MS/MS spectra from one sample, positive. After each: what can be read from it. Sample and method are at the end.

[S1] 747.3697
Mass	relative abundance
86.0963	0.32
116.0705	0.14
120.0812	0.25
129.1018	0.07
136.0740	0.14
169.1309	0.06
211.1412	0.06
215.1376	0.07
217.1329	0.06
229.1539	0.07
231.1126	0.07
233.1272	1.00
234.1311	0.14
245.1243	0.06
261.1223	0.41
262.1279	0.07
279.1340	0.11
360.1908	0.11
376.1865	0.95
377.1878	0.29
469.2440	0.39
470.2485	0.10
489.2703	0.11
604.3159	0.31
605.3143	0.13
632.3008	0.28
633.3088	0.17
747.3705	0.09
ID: Fragment formulas: 376.1865 C19H26N3O5+, 233.1272 C13H17N2O2+. Ion C39H51N6O9+, likely [M+H]+ of C39H50N6O9; structure open. Eluted at 175 s.
Chance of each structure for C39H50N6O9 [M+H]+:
- CC(C)CC(NC(=O)C(Cc1ccccc1)NC(=O)C1CCC(=O)N1)C(=O)N1CCCC1C(=O)NC(Cc1ccc(O)cc1)C(=O)N1CCCC1C(=O)O (in silico), p=0.18
- other, p=0.82

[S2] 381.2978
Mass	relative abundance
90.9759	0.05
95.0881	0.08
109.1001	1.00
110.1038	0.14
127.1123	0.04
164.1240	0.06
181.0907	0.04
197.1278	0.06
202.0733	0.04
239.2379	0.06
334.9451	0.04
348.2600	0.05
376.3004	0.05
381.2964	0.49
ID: Ion formula C21H42NaO4+; adduct and structure open. This ion alone may not settle the call. Eluted at 419 s.

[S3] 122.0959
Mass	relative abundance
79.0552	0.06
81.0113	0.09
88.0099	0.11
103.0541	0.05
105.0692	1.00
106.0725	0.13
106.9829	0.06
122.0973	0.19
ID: Fragments: 105.0692 C8H9+, 79.0552 C6H7+. Ion formula C8H12N+; adduct and structure open. Class: Benzene and substituted derivatives. Eluted at 282 s.

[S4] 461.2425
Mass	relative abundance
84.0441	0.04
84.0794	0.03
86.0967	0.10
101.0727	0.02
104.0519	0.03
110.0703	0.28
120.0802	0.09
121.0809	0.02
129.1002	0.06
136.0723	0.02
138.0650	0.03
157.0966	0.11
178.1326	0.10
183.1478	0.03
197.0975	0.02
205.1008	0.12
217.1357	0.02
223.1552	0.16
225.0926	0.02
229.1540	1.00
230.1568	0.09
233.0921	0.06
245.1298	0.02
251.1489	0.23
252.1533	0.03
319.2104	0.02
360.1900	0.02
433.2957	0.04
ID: Ion C20H37N4O6S+, likely [M+H]+ of C20H36N4O6S; structure open. Eluted at 148 s.
Chance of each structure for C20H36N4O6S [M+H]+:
- CCC(C)C(NC(=O)C1CCCN1C(=O)C(CCSC)NC(=O)C(N)C(C)O)C(=O)O (in silico), p=0.11
- CSCCC(NC(=O)C(N)C(C)O)C(=O)N1CCCC1C(=O)NC(CC(C)C)C(=O)O (in silico), p=0.05
- other, p=0.84

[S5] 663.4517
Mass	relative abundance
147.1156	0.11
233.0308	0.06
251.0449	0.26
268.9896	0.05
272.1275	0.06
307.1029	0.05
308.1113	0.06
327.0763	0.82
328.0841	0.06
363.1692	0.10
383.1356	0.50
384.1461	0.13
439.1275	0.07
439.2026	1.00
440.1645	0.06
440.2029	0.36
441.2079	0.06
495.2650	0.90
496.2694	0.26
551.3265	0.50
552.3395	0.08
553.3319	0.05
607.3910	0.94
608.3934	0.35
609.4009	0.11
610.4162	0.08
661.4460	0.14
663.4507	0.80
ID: Peaks explained: 607.3910 C38H56O4P+, 495.2650 C30H40O4P+, 439.2026 C26H32O4P+, 327.0763 C18H16O4P+. C42H63O4P, [M+H]+: Tris(2,4-di-tert-butylphenyl)phosphate or an isomer (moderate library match). c1(C(C)(C)C)cc(C(C)(C)C)ccc1OP(=O)(Oc1ccc(C(C)(C)C)cc1C(C)(C)C)Oc1ccc(C(C)(C)C)cc1C(C)(C)C. Class: Organic phosphoric acids and derivatives. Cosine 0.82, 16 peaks. Eluted at 573 s.

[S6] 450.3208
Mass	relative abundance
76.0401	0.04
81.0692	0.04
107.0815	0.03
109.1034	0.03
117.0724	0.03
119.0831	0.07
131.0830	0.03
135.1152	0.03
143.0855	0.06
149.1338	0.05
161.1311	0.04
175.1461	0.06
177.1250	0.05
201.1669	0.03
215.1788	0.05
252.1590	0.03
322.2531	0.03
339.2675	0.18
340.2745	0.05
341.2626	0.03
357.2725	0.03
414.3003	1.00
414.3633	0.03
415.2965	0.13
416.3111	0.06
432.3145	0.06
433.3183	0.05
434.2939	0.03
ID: Formula C26H43NO5, ion [M+H]+. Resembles Glycoursodeoxycholic acid (CC(CCC(=O)NCC(=O)O)C1CCC2C3C(O)CC4CC(O)CCC4(C)C3CCC12C) but not peak for peak; possibly an isomer. Could also be Glycohyodeoxycholic acid (CC(CCC(=O)NCC(=O)O)C1CCC2C3CC(O)C4CC(O)CCC4(C)C3CCC12C). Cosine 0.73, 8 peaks. Eluted at 194 s.

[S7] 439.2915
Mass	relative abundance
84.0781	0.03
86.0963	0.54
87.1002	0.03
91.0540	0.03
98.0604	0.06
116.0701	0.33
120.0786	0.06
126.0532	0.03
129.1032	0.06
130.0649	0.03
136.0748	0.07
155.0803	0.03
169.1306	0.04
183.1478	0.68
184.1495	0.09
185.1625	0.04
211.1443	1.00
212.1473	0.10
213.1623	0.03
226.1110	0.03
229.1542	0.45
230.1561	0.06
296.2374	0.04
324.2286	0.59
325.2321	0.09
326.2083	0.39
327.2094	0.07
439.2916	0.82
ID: Ion C22H39N4O5+, likely [M+H]+ of C22H38N4O5; structure open. Class: Polypeptides. Eluted at 155 s.
Chance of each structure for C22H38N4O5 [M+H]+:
- CC(C)CC(N)C(=O)N1CCCC1C(=O)NC(CC(C)C)C(=O)N1CCCC1C(=O)O (in silico), p=0.07
- CCC(C)C(N)C(=O)N1CCCC1C(=O)NC(CC(C)C)C(=O)N1CCCC1C(=O)O (in silico), p=0.04
- CCC(C)C(NC(=O)C1CCCN1C(=O)C(N)CC(C)C)C(=O)N1CCCC1C(=O)O (in silico), p=0.03
- other, p=0.86

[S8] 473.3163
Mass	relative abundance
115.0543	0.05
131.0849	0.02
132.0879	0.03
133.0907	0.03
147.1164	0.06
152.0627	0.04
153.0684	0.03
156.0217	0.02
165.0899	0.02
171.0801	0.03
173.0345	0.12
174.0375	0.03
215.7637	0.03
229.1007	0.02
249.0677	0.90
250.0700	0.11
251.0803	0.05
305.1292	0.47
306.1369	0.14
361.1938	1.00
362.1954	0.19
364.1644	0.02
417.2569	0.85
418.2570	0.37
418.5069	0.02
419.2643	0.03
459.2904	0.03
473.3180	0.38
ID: Ion C29H46O3P+, likely [M+H]+ of C29H45O3P; structure open. Class: Benzene and substituted derivatives. Eluted at 456 s.
Chance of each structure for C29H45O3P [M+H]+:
- CC(C)(C)c1ccc(OP(C)(=O)Oc2ccc(C(C)(C)C)cc2C(C)(C)C)c(C(C)(C)C)c1, p=0.25
- bis(2,4-ditert-butylphenyl) methyl phosphite, COP(Oc1ccc(C(C)(C)C)cc1C(C)(C)C)Oc1ccc(C(C)(C)C)cc1C(C)(C)C, p=0.14
- Cc1cc(C(C)(C)C)c(OP(O)Oc2ccc(C(C)(C)C)cc2C(C)(C)C)c(C(C)(C)C)c1, p=0.11
- other, p=0.50

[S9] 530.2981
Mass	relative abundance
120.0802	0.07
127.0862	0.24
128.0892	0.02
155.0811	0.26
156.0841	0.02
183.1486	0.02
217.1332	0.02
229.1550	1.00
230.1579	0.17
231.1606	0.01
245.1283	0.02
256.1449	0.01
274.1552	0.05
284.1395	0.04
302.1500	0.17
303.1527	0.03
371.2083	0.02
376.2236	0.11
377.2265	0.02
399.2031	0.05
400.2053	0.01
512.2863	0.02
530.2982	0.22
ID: Ion C27H40N5O6+, likely [M+H]+ of C27H39N5O6; structure open. Class: Polypeptides. Eluted at 160 s.
Chance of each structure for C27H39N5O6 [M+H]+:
- CCC(C)C(NC(=O)C1CCCN1C(=O)C(Cc1ccccc1)NC(=O)C1CCCN1C(=O)CN)C(=O)O, p=0.49
- CC(C)CC(NC(=O)C1CCCN1C(=O)C(Cc1ccccc1)NC(=O)C1CCCN1C(=O)CN)C(=O)O, p=0.21
- other, p=0.30

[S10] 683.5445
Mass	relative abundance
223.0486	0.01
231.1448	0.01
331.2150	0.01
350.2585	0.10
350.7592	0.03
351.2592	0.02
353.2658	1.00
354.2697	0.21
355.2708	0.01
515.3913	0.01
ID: Ion formula C38H76NaO8+; adduct and structure open. Eluted at 372 s.

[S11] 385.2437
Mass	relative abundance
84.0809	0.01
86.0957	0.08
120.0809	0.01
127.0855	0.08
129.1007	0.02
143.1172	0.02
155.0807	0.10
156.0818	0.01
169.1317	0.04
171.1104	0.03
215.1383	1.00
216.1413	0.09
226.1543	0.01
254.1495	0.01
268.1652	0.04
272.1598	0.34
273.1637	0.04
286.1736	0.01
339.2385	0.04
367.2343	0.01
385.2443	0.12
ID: Peaks explained: 272.1598 C12H22N3O4+, 215.1383 C10H19N2O3+. Ion C18H33N4O5+, likely [M+H]+ of C18H32N4O5; structure open. Class: Polypeptides. Eluted at 140 s.
Chance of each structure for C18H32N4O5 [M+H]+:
- CCC(C)C(N)C(=O)NCC(=O)N1CCCC1C(=O)NC(C(=O)O)C(C)C (in silico), p=0.11
- CC(C)CC(N)C(=O)NCC(=O)N1CCCC1C(=O)NC(C(=O)O)C(C)C (in silico), p=0.11
- other, p=0.78

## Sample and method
Organism listed for the study: Homo sapiens
Acquired on: maXis
Preparation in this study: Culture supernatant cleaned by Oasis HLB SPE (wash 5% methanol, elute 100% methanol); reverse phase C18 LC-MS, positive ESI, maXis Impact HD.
Strain: Propionibacterium acnes HL030PA1
Extract: SPE, 100% methanol elution
Setting: anaerobic
Material: culture supernatant
Method: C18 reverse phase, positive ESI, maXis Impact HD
Medium: reinforced clostridial medium
Study: HMP cultures full set
Repository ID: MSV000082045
